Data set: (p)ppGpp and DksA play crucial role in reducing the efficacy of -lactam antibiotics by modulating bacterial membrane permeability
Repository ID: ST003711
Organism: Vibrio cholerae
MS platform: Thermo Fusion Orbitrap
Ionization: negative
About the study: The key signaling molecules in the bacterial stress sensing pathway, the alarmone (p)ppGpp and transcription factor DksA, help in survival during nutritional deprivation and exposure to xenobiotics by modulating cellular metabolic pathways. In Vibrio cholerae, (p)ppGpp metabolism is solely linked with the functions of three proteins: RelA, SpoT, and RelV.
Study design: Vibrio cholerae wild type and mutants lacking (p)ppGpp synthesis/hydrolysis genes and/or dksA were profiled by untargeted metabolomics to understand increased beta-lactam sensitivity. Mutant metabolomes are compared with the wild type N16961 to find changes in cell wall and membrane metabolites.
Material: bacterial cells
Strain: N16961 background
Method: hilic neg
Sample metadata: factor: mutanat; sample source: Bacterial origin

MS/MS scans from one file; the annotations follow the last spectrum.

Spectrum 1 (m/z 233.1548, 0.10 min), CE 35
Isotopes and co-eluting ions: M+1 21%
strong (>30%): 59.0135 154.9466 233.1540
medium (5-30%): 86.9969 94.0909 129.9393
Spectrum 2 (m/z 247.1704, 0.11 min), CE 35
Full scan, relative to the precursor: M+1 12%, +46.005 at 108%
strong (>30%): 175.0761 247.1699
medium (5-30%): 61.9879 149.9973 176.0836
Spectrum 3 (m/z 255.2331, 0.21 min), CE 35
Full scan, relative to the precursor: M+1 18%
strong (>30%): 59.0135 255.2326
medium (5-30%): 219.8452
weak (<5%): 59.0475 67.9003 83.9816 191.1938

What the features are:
1 (233.1548): The ion is C15H21O2-.
Annotated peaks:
  m/z 233.1540 C15H21O2- (precursor)
  m/z 59.0135 C2H3O2-
2 (247.1704): The ion is C16H23O2-.
Annotated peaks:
  m/z 247.1699 C16H23O2- (precursor)
  m/z 176.0836 C11H12O2-•
  m/z 175.0761 C11H11O2-
3 (255.2331): The ion is C16H31O2-.
Annotated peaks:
  m/z 255.2326 C16H31O2- (precursor)
  m/z 59.0135 C2H3O2-
Candidates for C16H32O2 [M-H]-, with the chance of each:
  0.10 tetradecan-2-yl acetate, CCCCCCCCCCCCC(C)OC(C)=O
  0.07 Tetradecyl acetate, CCCCCCCCCCCCCCOC(C)=O
  0.04 tetradecan-6-yl acetate, CCCCCCCCC(CCCCC)OC(C)=O
  0.04 tetradecan-7-yl acetate, CCCCCCCC(CCCCCC)OC(C)=O
  0.75 none of these
